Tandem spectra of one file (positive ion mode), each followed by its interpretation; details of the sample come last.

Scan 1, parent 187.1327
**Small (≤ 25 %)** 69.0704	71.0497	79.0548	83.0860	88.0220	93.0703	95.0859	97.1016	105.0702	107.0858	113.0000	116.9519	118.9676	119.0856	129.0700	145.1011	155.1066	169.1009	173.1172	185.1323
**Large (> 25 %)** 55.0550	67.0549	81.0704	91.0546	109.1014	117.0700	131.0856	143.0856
Ion formula C10H19O3+; adduct and structure open. (p = 0.98). RT = 163 s.
Fragment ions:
- 55.0550 C4H7+
- 67.0549 C5H7+
- 69.0704 C5H9+
- 71.0497 C4H7O+
- 79.0548 C6H7+
- 81.0704 C6H9+
- 83.0860 C6H11+
- 91.0546 C7H7+ (loss of C3H12O3)
- 93.0703 C7H9+ (loss of C3H10O3)
- 95.0859 C7H11+ (loss of C3H8O3)
- 97.1016 C7H13+ (loss of C3H6O3)
- 105.0702 C8H9+ (loss of C2H10O3)
- 107.0858 C8H11+ (loss of C2H8O3)
- 109.1014 C8H13+ (loss of C2H6O3)
- 117.0700 C9H9+ (loss of CH10O3)
- 119.0856 C9H11+ (loss of CH8O3)
- 155.1066 C9H15O2+ (loss of CH4O)
- 173.1172 C9H17O3+ (loss of CH2)

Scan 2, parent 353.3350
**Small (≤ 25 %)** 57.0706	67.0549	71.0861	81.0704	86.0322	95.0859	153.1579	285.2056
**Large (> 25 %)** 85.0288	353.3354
Not annotated. RT = 170 s

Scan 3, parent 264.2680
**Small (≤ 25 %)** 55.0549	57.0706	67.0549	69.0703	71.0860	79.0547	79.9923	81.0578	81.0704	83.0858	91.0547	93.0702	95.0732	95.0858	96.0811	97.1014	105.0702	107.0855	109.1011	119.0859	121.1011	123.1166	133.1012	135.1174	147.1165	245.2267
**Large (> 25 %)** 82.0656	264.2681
Ion formula C18H34N+; adduct and structure open. May be an in-source fragment. (p = 0.96). RT = 234 s.
Fragment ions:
- 55.0549 C4H7+
- 57.0706 C4H9+
- 67.0549 C5H7+
- 69.0703 C5H9+
- 71.0860 C5H11+
- 79.0547 C6H7+
- 81.0704 C6H9+
- 82.0656 C5H8N+
- 83.0858 C6H11+
- 91.0547 C7H7+
- 93.0702 C7H9+
- 95.0858 C7H11+
- 96.0811 C6H10N+
- 97.1014 C7H13+
- 105.0702 C8H9+
- 107.0855 C8H11+
- 109.1011 C8H13+
- 119.0859 C9H11+
- 121.1011 C9H13+
- 123.1166 C9H15+
- 133.1012 C10H13+
- 135.1174 C10H15+
- 264.2681 C18H34N+ precursor

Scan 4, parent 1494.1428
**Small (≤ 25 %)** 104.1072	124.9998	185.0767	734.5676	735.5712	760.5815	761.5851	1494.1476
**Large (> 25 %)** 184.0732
No confident match or formula. RT = 254 s

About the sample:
Organism: Mus musculus
MS platform: Q Exactive
This injection: extract: methanol-water (1:1); latitude and longitude as deposited: 35.19 N, 97.44 W; material: heart slices; method: C8 column, positive mode, Q Exactive; treatment: vehicle
Study: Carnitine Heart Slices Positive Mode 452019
